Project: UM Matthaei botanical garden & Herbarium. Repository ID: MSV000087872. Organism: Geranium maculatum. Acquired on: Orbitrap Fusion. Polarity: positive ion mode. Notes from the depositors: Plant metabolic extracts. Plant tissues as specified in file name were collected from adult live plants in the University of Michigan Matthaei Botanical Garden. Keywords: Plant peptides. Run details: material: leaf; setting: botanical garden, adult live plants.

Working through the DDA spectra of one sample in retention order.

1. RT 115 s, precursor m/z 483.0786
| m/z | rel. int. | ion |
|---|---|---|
| 53.0396 | 3 |  |
| 55.0188 | 3 |  |
| 69.0342 | 17 | C4H5O+ |
| 81.0341 | 59 | C5H5O+ |
| 85.0290 | 18 | C4H5O2+ |
| 97.0289 | 9 | C5H5O2+ |
| 99.0445 | 9 | C5H7O2+ |
| 101.0239 | 3 |  |
| 109.0288 | 75 | C6H5O2+ |
| 127.0392 | 36 | C6H7O3+ |
| 145.0495 | 4 | C6H9O4+ |
| 193.0134 | 6 | C9H5O5+ |
| 203.0340 | 19 | C11H7O4+ |
| 205.0496 | 3 |  |
| 219.0295 | 5 | C11H7O5+ |
| 221.0083 | 87 |  |
| 221.0415 | 13 |  |
| 231.0290 | 15 | C12H7O5+ |
| 239.0184 | 4 | C10H7O7+ |
| 247.0239 | 22 | C12H7O6+ |
| 249.0396 | 36 | C12H9O6+ |
| 259.0240 | 8 | C13H7O6+ |
| 265.0347 | 9 | C12H9O7+ |
| 275.0186 | 47 | C13H7O7+ |
| 277.0345 | 64 | C13H9O7+ |
| 293.0295 | 30 | C13H9O8+ |
| 303.0141 | 21 |  |
| 321.0244 | 94 | C14H9O9+ |
| 321.1446 | 3 |  |
| 339.0347 | 74 | C14H11O10+ |
| 363.0336 | 2 |  |
| 419.0610 | 3 |  |
| 437.0715 | 3 |  |
| 447.0568 | 2 |  |
| 465.0655 | 16 | C20H17O13+ |
| 483.0766 | 100 | C20H19O14+ (precursor) |
What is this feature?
Ion formula C20H19O14+; adduct and structure open. Confidence 0.99.

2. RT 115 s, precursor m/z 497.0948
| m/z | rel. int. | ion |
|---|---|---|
| 69.0343 | 12 | C4H5O+ |
| 81.0342 | 32 | C5H5O+ |
| 85.0289 | 7 | C4H5O2+ |
| 97.0290 | 4 | C5H5O2+ |
| 99.0446 | 6 | C5H7O2+ |
| 109.0288 | 46 | C6H5O2+ |
| 127.0392 | 18 | C6H7O3+ |
| 153.0179 | 5 | C7H5O4+ |
| 199.0600 | 4 | C9H11O5+ |
| 203.0339 | 4 | C11H7O4+ |
| 219.0295 | 4 | C11H7O5+ |
| 221.0082 | 31 |  |
| 235.0239 | 39 | C11H7O6+ |
| 247.0241 | 12 | C12H7O6+ |
| 253.0342 | 18 | C11H9O7+ |
| 259.0242 | 6 | C13H7O6+ |
| 261.0395 | 4 | C13H9O6+ |
| 275.0188 | 27 | C13H7O7+ |
| 277.0345 | 46 | C13H9O7+ |
| 289.0346 | 12 | C14H9O7+ |
| 291.0500 | 5 | C14H11O7+ |
| 293.0292 | 6 | C13H9O8+ |
| 303.0139 | 22 |  |
| 307.0450 | 23 | C14H11O8+ |
| 317.1128 | 3 |  |
| 321.0246 | 11 | C14H9O9+ |
| 335.0396 | 28 | C15H11O9+ |
| 335.1238 | 4 |  |
| 353.0499 | 19 | C15H13O10+ |
| 391.0663 | 4 | C18H15O10+ |
| 419.0616 | 5 | C19H15O11+ |
| 437.0705 | 4 | C19H17O12+ |
| 447.0562 | 4 | C20H15O12+ |
| 465.0665 | 17 | C20H17O13+ |
| 479.0821 | 9 | C21H19O13+ |
| 497.0921 | 100 | C21H21O14+ (precursor) |
Annotation?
Ion formula C21H21O14+; adduct and structure open. Confidence 0.99.

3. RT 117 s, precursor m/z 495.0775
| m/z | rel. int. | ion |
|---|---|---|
| 53.0394 | 2 |  |
| 69.0343 | 19 | C4H5O+ |
| 81.0342 | 51 | C5H5O+ |
| 85.0291 | 5 | C4H5O2+ |
| 97.0289 | 2 | C5H5O2+ |
| 99.0445 | 11 | C5H7O2+ |
| 109.0288 | 52 | C6H5O2+ |
| 127.0392 | 23 | C6H7O3+ |
| 217.0124 | 2 |  |
| 219.0291 | 17 | C11H7O5+ |
| 235.0002 | 2 |  |
| 235.0238 | 29 | C11H7O6+ |
| 245.0079 | 7 |  |
| 247.0236 | 4 | C12H7O6+ |
| 249.0388 | 3 | C12H9O6+ |
| 253.0341 | 2 |  |
| 261.0398 | 2 | C13H9O6+ |
| 263.0196 | 10 | C12H7O7+ |
| 273.0031 | 12 |  |
| 275.0174 | 2 |  |
| 277.0345 | 6 | C13H9O7+ |
| 287.0209 | 1 |  |
| 289.0347 | 2 |  |
| 291.0136 | 13 | C13H7O8+ |
| 300.9984 | 4 |  |
| 305.0302 | 6 | C14H9O8+ |
| 319.0093 | 10 |  |
| 333.0246 | 22 | C15H9O9+ |
| 351.0348 | 51 | C15H11O10+ |
| 393.0445 | 2 |  |
| 421.0414 | 3 | C18H13O12+ |
| 445.0410 | 3 | C20H13O12+ |
| 459.0562 | 2 |  |
| 463.0522 | 11 | C20H15O13+ |
| 477.0674 | 22 | C21H17O13+ |
| 495.0771 | 100 | C21H19O14+ (precursor) |
Identity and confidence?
Ion formula C21H19O14+; adduct and structure open. Confidence 0.98.

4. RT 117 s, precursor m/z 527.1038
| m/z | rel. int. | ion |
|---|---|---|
| 81.0342 | 18 | C5H5O+ |
| 85.0291 | 2 |  |
| 99.0444 | 8 | C5H7O2+ |
| 109.0288 | 21 | C6H5O2+ |
| 127.0392 | 10 | C6H7O3+ |
| 219.0286 | 4 | C11H7O5+ |
| 235.0238 | 10 | C11H7O6+ |
| 245.0088 | 2 |  |
| 253.0340 | 3 |  |
| 263.0188 | 3 |  |
| 273.0024 | 4 |  |
| 277.0351 | 3 |  |
| 291.0133 | 7 | C13H7O8+ |
| 303.0123 | 5 |  |
| 304.0195 | 3 |  |
| 305.0291 | 2 |  |
| 319.0078 | 4 |  |
| 333.0259 | 10 | C15H9O9+ |
| 333.8600 | 2 |  |
| 333.8941 | 2 |  |
| 351.0348 | 34 | C15H11O10+ |
| 365.1037 | 3 |  |
| 445.0392 | 3 |  |
| 449.0725 | 2 |  |
| 463.0509 | 6 | C20H15O13+ |
| 477.0669 | 27 | C21H17O13+ |
| 495.0772 | 100 | C21H19O14+ |
Best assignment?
Ion C22H23O15+; neutral C22H22O15, RDBE 12; structure open.

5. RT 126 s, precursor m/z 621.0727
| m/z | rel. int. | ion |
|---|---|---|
| 63.9425 | 5 |  |
| 69.0342 | 12 | C4H5O+ |
| 81.0342 | 11 | C5H5O+ |
| 90.9773 | 5 |  |
| 108.0251 | 6 |  |
| 109.0289 | 29 | C6H5O2+ |
| 127.0392 | 10 | C6H7O3+ |
| 193.0136 | 17 | C9H5O5+ |
| 221.0083 | 100 |  |
| 333.8188 | 12 |  |
| 333.8548 | 8 |  |
| 431.0287 | 7 |  |
| 598.9447 | 8 |  |
| 599.0356 | 6 |  |
| 603.0656 | 7 |  |
| 621.0692 | 11 | C26H21O18+ (precursor) |
Best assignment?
Tentative composition C26H21O18+. Confidence 0.51.

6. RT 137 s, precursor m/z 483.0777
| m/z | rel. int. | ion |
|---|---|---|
| 55.0187 | 2 |  |
| 69.0343 | 13 | C4H5O+ |
| 71.0499 | 2 |  |
| 81.0342 | 40 | C5H5O+ |
| 85.0290 | 13 | C4H5O2+ |
| 97.0289 | 5 | C5H5O2+ |
| 99.0445 | 8 | C5H7O2+ |
| 101.0241 | 2 |  |
| 109.0288 | 52 | C6H5O2+ |
| 127.0392 | 27 | C6H7O3+ |
| 145.0493 | 2 |  |
| 175.0389 | 2 |  |
| 193.0135 | 3 | C9H5O5+ |
| 193.0494 | 2 |  |
| 199.0599 | 2 |  |
| 203.0336 | 10 | C11H7O4+ |
| 219.0287 | 3 | C11H7O5+ |
| 221.0083 | 56 |  |
| 221.0444 | 6 | C11H9O5+ |
| 231.0291 | 9 | C12H7O5+ |
| 239.0190 | 3 | C10H7O7+ |
| 247.0238 | 14 | C12H7O6+ |
| 249.0396 | 16 | C12H9O6+ |
| 259.0240 | 8 | C13H7O6+ |
| 265.0347 | 6 | C12H9O7+ |
| 275.0188 | 36 | C13H7O7+ |
| 277.0346 | 58 | C13H9O7+ |
| 293.0295 | 20 | C13H9O8+ |
| 303.0136 | 25 |  |
| 321.0243 | 58 | C14H9O9+ |
| 339.0349 | 59 | C14H11O10+ |
| 409.0393 | 2 |  |
| 419.0602 | 3 | C19H15O11+ |
| 447.0544 | 2 | C20H15O12+ |
| 465.0664 | 17 | C20H17O13+ |
| 483.0771 | 100 | C20H19O14+ (precursor) |
What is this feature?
Ion formula C20H19O14+; adduct and structure open. Confidence 0.99.

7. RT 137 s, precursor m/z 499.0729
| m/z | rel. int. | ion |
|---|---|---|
| 69.0343 | 12 | C4H5O+ |
| 81.0342 | 30 | C5H5O+ |
| 85.0290 | 10 | C4H5O2+ |
| 97.0290 | 5 | C5H5O2+ |
| 99.0447 | 7 | C5H7O2+ |
| 109.0288 | 44 | C6H5O2+ |
| 127.0393 | 25 | C6H7O3+ |
| 145.0494 | 2 |  |
| 219.0287 | 10 | C11H7O5+ |
| 235.0238 | 20 | C11H7O6+ |
| 245.0082 | 4 |  |
| 247.0242 | 5 | C12H7O6+ |
| 263.0185 | 8 | C12H7O7+ |
| 273.0029 | 6 |  |
| 275.0189 | 4 | C13H7O7+ |
| 291.0142 | 8 | C13H7O8+ |
| 300.9985 | 3 |  |
| 319.0087 | 26 |  |
| 319.1295 | 3 |  |
| 337.0190 | 100 | C14H9O10+ |
| 379.0287 | 2 |  |
| 445.0409 | 2 |  |
| 463.0512 | 27 | C20H15O13+ |
| 481.0616 | 78 | C20H17O14+ |
Best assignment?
Ion C20H19O15+, likely [M+H]+ of C20H18O15; structure open. Confidence 0.97.
Candidates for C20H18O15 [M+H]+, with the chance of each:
O=C1OC2C(COC(=O)c3cc(O)c(O)c4c3C3C1=CC(=O)C(O)(O4)C3(O)O)OC(O)C(O)C2O (in silico) 5%
O=C1OCC2OC(O)C(O)C(O)C2OC(=O)c2cc(O)c(O)c3c2C2C1=CC(=O)C(O)(O3)C2(O)O (in silico) 4%
O=C1OC2C(O)C(O)OC(COC(=O)c3cc(O)c(O)c4c3C3C1=CC(=O)C(O)(O4)C3(O)O)C2O (in silico) 3%
something else 88%

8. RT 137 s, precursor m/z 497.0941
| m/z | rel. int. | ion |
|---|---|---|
| 69.0342 | 4 | C4H5O+ |
| 81.0342 | 12 | C5H5O+ |
| 85.0290 | 3 | C4H5O2+ |
| 97.0288 | 2 | C5H5O2+ |
| 99.0444 | 3 | C5H7O2+ |
| 109.0288 | 20 | C6H5O2+ |
| 127.0391 | 9 | C6H7O3+ |
| 199.0598 | 4 | C9H11O5+ |
| 219.0287 | 2 | C11H7O5+ |
| 221.0080 | 11 |  |
| 231.0295 | 2 | C12H7O5+ |
| 235.0238 | 21 | C11H7O6+ |
| 247.0238 | 6 | C12H7O6+ |
| 253.0342 | 10 | C11H9O7+ |
| 259.0244 | 3 | C13H7O6+ |
| 261.0400 | 1 |  |
| 275.0190 | 10 | C13H7O7+ |
| 277.0345 | 35 | C13H9O7+ |
| 289.0341 | 6 | C14H9O7+ |
| 291.0504 | 2 | C14H11O7+ |
| 293.0297 | 2 | C13H9O8+ |
| 303.0139 | 13 |  |
| 307.0453 | 16 | C14H11O8+ |
| 317.0288 | 2 | C15H9O8+ |
| 321.0237 | 7 | C14H9O9+ |
| 335.0396 | 23 | C15H11O9+ |
| 339.0369 | 1 |  |
| 353.0510 | 13 | C15H13O10+ |
| 391.0663 | 3 | C18H15O10+ |
| 419.0610 | 3 | C19H15O11+ |
| 433.0771 | 1 | C20H17O11+ |
| 437.0717 | 3 | C19H17O12+ |
| 447.0543 | 4 | C20H15O12+ |
| 465.0667 | 16 | C20H17O13+ |
| 479.0840 | 9 | C21H19O13+ |
| 497.0928 | 100 | C21H21O14+ (precursor) |
What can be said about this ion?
Ion formula C21H21O14+; adduct and structure open. Confidence 0.99.

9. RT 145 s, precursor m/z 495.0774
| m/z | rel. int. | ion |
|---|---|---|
| 69.0343 | 21 | C4H5O+ |
| 74.0528 | 2 |  |
| 81.0341 | 45 | C5H5O+ |
| 83.0130 | 2 | C4H3O2+ |
| 85.0291 | 5 | C4H5O2+ |
| 97.0288 | 4 | C5H5O2+ |
| 99.0444 | 11 | C5H7O2+ |
| 109.0288 | 48 | C6H5O2+ |
| 127.0392 | 24 | C6H7O3+ |
| 187.0061 | 3 |  |
| 193.0127 | 3 | C9H5O5+ |
| 201.7943 | 3 |  |
| 219.0291 | 20 | C11H7O5+ |
| 235.0231 | 27 | C11H7O6+ |
| 245.0075 | 6 |  |
| 247.0235 | 4 | C12H7O6+ |
| 249.0397 | 5 | C12H9O6+ |
| 253.0336 | 4 | C11H9O7+ |
| 263.0187 | 9 | C12H7O7+ |
| 273.0033 | 14 |  |
| 275.0182 | 3 | C13H7O7+ |
| 277.0342 | 7 | C13H9O7+ |
| 291.0149 | 17 | C13H7O8+ |
| 300.9998 | 3 |  |
| 305.0288 | 6 | C14H9O8+ |
| 319.0079 | 6 |  |
| 333.0242 | 27 | C15H9O9+ |
| 333.7947 | 6 |  |
| 333.8340 | 10 |  |
| 351.0350 | 53 | C15H11O10+ |
| 365.8720 | 3 |  |
| 445.0408 | 5 | C20H13O12+ |
| 459.0493 | 3 |  |
| 463.0527 | 10 | C20H15O13+ |
| 477.0667 | 28 | C21H17O13+ |
| 495.0773 | 100 | C21H19O14+ (precursor) |
Annotation?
Ion formula C21H19O14+; adduct and structure open. Confidence 0.98.

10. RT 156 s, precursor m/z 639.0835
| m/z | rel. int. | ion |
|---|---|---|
| 53.0395 | 4 |  |
| 63.9685 | 4 |  |
| 69.0344 | 5 | C4H5O+ |
| 81.0341 | 50 |  |
| 98.9199 | 4 |  |
| 99.0442 | 7 | C5H7O2+ |
| 109.0289 | 80 |  |
| 116.0142 | 4 |  |
| 127.0393 | 14 |  |
| 129.8510 | 4 |  |
| 193.0134 | 74 |  |
| 215.8542 | 5 |  |
| 221.0084 | 100 |  |
| 239.0186 | 21 |  |
| 247.0255 | 9 |  |
| 252.2640 | 5 |  |
| 252.8444 | 4 |  |
| 267.0118 | 5 |  |
| 273.0024 | 6 |  |
| 275.0182 | 8 |  |
| 301.0348 | 5 |  |
| 302.9476 | 4 |  |
| 303.0143 | 11 |  |
| 354.2607 | 4 |  |
| 365.0511 | 5 |  |
| 449.0348 | 15 |  |
| 477.0304 | 16 |  |
| 621.0713 | 17 | C21H24F3O16S+ |
| 639.0817 | 21 | C21H26F3O17S+ (precursor) |
Best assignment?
Precursor ion composition C21H26F3O17S+; no structure assigned.

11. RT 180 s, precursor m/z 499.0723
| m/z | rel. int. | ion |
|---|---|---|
| 50.9856 | 5 |  |
| 58.0406 | 4 |  |
| 69.0344 | 15 | C4H5O+ |
| 81.0341 | 26 | C5H5O+ |
| 82.9584 | 5 |  |
| 85.0293 | 8 | C4H5O2+ |
| 109.0223 | 6 |  |
| 109.0288 | 41 | C6H5O2+ |
| 127.0395 | 18 | C6H7O3+ |
| 158.1783 | 6 |  |
| 218.0795 | 5 |  |
| 219.0299 | 6 | C11H7O5+ |
| 235.0239 | 19 | C11H7O6+ |
| 263.0184 | 12 | C12H7O7+ |
| 283.1075 | 10 |  |
| 301.1161 | 12 |  |
| 319.0092 | 22 |  |
| 319.1298 | 42 |  |
| 333.8564 | 22 |  |
| 333.9201 | 6 |  |
| 337.0189 | 100 | C14H9O10+ |
| 337.0574 | 9 | C15H13O9+ |
| 366.0179 | 6 |  |
| 373.9425 | 6 |  |
| 389.8261 | 6 |  |
| 432.2429 | 6 |  |
| 463.0498 | 25 | C20H15O13+ |
| 474.7613 | 7 |  |
| 481.0614 | 83 | C20H17O14+ |
Best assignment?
Ion C20H19O15+, likely [M+H]+ of C20H18O15; structure open. Confidence 0.94.
Candidates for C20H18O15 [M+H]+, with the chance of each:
O=C1OC2C(COC(=O)c3cc(O)c(O)c4c3C3C1=CC(=O)C(O)(O4)C3(O)O)OC(O)C(O)C2O (in silico) 5%
O=C1OCC2OC(O)C(O)C(O)C2OC(=O)c2cc(O)c(O)c3c2C2C1=CC(=O)C(O)(O3)C2(O)O (in silico) 4%
O=C1OC2C(O)C(O)OC(COC(=O)c3cc(O)c(O)c4c3C3C1=CC(=O)C(O)(O4)C3(O)O)C2O (in silico) 3%
something else 88%

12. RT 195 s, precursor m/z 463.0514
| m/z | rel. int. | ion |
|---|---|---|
| 50.9255 | 5 |  |
| 69.0342 | 29 | C4H5O+ |
| 81.0342 | 76 | C5H5O+ |
| 85.0290 | 22 | C4H5O2+ |
| 99.0443 | 12 | C5H7O2+ |
| 109.0287 | 78 | C6H5O2+ |
| 127.0390 | 38 | C6H7O3+ |
| 137.1588 | 7 |  |
| 205.0482 | 10 |  |
| 235.0232 | 18 | C11H7O6+ |
| 245.0069 | 11 |  |
| 263.0185 | 10 | C12H7O7+ |
| 271.0818 | 7 |  |
| 273.0047 | 10 |  |
| 291.0150 | 11 | C13H7O8+ |
| 300.9983 | 11 |  |
| 301.1207 | 11 |  |
| 319.0087 | 100 |  |
| 324.0021 | 7 |  |
| 333.8084 | 14 |  |
| 333.8486 | 11 |  |
| 421.1247 | 9 |  |
| 445.0415 | 13 | C20H13O12+ |
| 463.0516 | 100 | C20H15O13+ (precursor) |
Annotation?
Ion formula C20H15O13+; adduct and structure open. Confidence 0.98.

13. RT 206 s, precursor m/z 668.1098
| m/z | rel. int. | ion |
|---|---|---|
| 69.0344 | 3 |  |
| 81.0341 | 13 | C5H5O+ |
| 82.9340 | 3 |  |
| 96.0454 | 4 |  |
| 109.0288 | 13 | C6H5O2+ |
| 111.9448 | 3 |  |
| 127.0393 | 9 | C6H7O3+ |
| 143.0520 | 3 |  |
| 179.0733 | 3 |  |
| 180.8792 | 3 |  |
| 235.0237 | 4 | C11H7O6+ |
| 263.0169 | 4 |  |
| 291.0176 | 4 |  |
| 300.3145 | 3 |  |
| 333.7895 | 4 |  |
| 333.8233 | 7 |  |
| 333.8587 | 3 |  |
| 337.0198 | 32 | C14H9O10+ |
| 426.6614 | 3 |  |
| 463.0505 | 20 | C20H15O13+ |
| 481.0616 | 100 | C20H17O14+ |
| 499.6636 | 3 |  |
Which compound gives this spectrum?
Ion C27H26NO19+, likely [M+NH4]+ of C27H22O19; structure open. Confidence 0.92.

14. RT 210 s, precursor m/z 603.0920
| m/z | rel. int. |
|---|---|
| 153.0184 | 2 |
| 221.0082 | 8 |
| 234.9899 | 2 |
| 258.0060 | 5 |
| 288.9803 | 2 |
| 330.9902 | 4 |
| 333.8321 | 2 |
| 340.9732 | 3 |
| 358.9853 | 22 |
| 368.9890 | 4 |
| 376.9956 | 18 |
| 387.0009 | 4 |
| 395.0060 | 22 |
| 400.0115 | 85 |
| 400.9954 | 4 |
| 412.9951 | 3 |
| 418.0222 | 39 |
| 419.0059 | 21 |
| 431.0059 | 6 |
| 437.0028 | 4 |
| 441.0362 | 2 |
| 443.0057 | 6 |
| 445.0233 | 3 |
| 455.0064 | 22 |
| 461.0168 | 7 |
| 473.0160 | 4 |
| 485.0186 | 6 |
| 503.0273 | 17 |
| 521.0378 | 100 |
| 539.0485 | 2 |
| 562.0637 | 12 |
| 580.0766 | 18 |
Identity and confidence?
Unassigned.

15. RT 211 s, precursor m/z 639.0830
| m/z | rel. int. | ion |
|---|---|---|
| 53.0394 | 2 |  |
| 69.0342 | 5 | C4H5O+ |
| 81.0341 | 51 | C5H5O+ |
| 85.0289 | 2 |  |
| 109.0288 | 81 | C6H5O2+ |
| 127.0392 | 15 | C6H7O3+ |
| 167.0338 | 3 |  |
| 193.0133 | 86 | C9H5O5+ |
| 195.0291 | 3 |  |
| 211.0244 | 2 |  |
| 221.0081 | 100 |  |
| 239.0186 | 14 | C10H7O7+ |
| 247.0235 | 13 | C12H7O6+ |
| 257.0296 | 4 |  |
| 267.0138 | 3 |  |
| 273.0035 | 2 |  |
| 275.0193 | 8 | C13H7O7+ |
| 291.0124 | 2 |  |
| 301.0349 | 4 | C15H9O7+ |
| 303.0131 | 14 |  |
| 365.0517 | 5 | C16H13O10+ |
| 403.0273 | 2 |  |
| 419.0608 | 3 |  |
| 431.0241 | 4 |  |
| 449.0350 | 8 | C19H13O13+ |
| 459.0208 | 6 | C20H11O13+ |
| 477.0302 | 20 | C20H13O14+ |
| 495.0400 | 3 |  |
| 603.0618 | 3 |  |
| 621.0707 | 15 | C26H21O18+ |
| 639.0842 | 20 | C26H23O19+ (precursor) |
Annotation?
Precursor ion composition C26H23O19+; no structure assigned.

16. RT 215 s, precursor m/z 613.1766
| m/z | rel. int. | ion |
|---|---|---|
| 69.0343 | 10 | C4H5O+ |
| 71.0499 | 65 | C4H7O+ |
| 72.9007 | 6 |  |
| 85.0290 | 100 | C4H5O2+ |
| 108.1078 | 7 |  |
| 123.0446 | 13 | C7H7O2+ |
| 129.0547 | 37 | C6H9O3+ |
| 147.0652 | 8 | C6H11O4+ |
| 153.0184 | 30 | C7H5O4+ |
| 195.0290 | 27 | C9H7O5+ |
| 195.2275 | 7 |  |
| 219.0283 | 16 | C11H7O5+ |
| 249.0401 | 8 | C12H9O6+ |
| 259.0602 | 23 | C14H11O5+ |
| 283.0593 | 9 | C16H11O5+ |
| 287.0550 | 29 | C15H11O6+ |
| 297.0602 | 11 | C13H13O8+ |
| 299.0770 | 10 | C13H15O8+ |
| 301.0703 | 22 | C16H13O6+ |
| 301.8890 | 7 |  |
| 305.0650 | 91 | C15H13O7+ |
| 311.0541 | 7 | C17H11O6+ |
| 317.0667 | 12 | C16H13O7+ |
| 325.0707 | 11 | C18H13O6+ |
| 329.0654 | 18 | C17H13O7+ |
| 333.7741 | 9 |  |
| 333.8396 | 12 |  |
| 347.0761 | 26 | C17H15O8+ |
| 363.2125 | 7 |  |
| 369.0928 | 9 |  |
| 371.0763 | 30 | C19H15O8+ |
| 383.0726 | 8 |  |
| 415.1054 | 10 |  |
| 467.1188 | 14 | C21H23O12+ |
| 477.0481 | 7 |  |
| 531.2141 | 8 |  |
What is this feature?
Ion C27H33O16+, likely [M+H]+ of C27H32O16; structure open. Class: Flavonoids. Confidence 1.00.

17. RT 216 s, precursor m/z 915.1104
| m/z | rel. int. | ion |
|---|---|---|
| 67.9830 | 2 |  |
| 69.0343 | 4 | C4H5O+ |
| 81.0341 | 22 | C5H5O+ |
| 97.0290 | 5 | C5H5O2+ |
| 109.0290 | 19 | C6H5O2+ |
| 127.0390 | 6 | C6H7O3+ |
| 149.9070 | 3 |  |
| 153.0184 | 4 |  |
| 167.0339 | 13 | C8H7O4+ |
| 177.0180 | 6 | C9H5O4+ |
| 185.0449 | 14 | C8H9O5+ |
| 213.0394 | 15 | C9H9O6+ |
| 221.0083 | 46 |  |
| 239.0188 | 21 | C10H7O7+ |
| 275.0197 | 3 |  |
| 276.0270 | 4 |  |
| 277.0345 | 83 | C13H9O7+ |
| 303.0137 | 100 |  |
| 321.0229 | 3 |  |
| 333.8098 | 3 |  |
| 333.8760 | 3 |  |
| 347.0422 | 3 |  |
| 393.2211 | 3 |  |
| 433.0421 | 4 |  |
| 451.0518 | 13 | C19H15O13+ |
| 469.0575 | 6 |  |
| 539.0706 | 4 |  |
| 574.1953 | 3 |  |
| 584.6440 | 3 |  |
| 595.0932 | 5 | C25H23O17+ |
| 599.0842 | 3 |  |
| 746.1902 | 3 |  |
| 881.0176 | 3 |  |
| 915.1094 | 8 | C39H31O26+ (precursor) |
Which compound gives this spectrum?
Ion formula C39H31O26+; adduct and structure open. Confidence 0.96.

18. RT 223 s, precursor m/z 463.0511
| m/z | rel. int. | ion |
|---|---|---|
| 57.0345 | 2 |  |
| 69.0343 | 38 | C4H5O+ |
| 71.0499 | 2 |  |
| 71.0671 | 2 |  |
| 81.0342 | 59 | C5H5O+ |
| 83.0134 | 2 |  |
| 85.0290 | 11 | C4H5O2+ |
| 97.0289 | 5 | C5H5O2+ |
| 99.0447 | 9 | C5H7O2+ |
| 101.0237 | 2 |  |
| 109.0288 | 60 | C6H5O2+ |
| 127.0392 | 35 | C6H7O3+ |
| 145.0491 | 3 |  |
| 163.0382 | 2 |  |
| 235.0242 | 20 | C11H7O6+ |
| 245.0076 | 5 |  |
| 247.0234 | 3 | C12H7O6+ |
| 263.0186 | 9 | C12H7O7+ |
| 265.9921 | 2 |  |
| 273.0033 | 7 |  |
| 275.0199 | 3 | C13H7O7+ |
| 291.0139 | 8 | C13H7O8+ |
| 300.9978 | 5 |  |
| 301.1183 | 3 |  |
| 319.0088 | 68 |  |
| 333.6913 | 2 |  |
| 333.8629 | 3 |  |
| 337.0189 | 4 | C14H9O10+ |
| 343.0432 | 3 |  |
| 363.3150 | 2 |  |
| 381.9629 | 2 |  |
| 389.0119 | 3 |  |
| 419.0606 | 4 | C19H15O11+ |
| 445.0400 | 11 | C20H13O12+ |
| 463.0508 | 100 | C20H15O13+ (precursor) |
What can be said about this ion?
Ion formula C20H15O13+; adduct and structure open. Confidence 0.98.
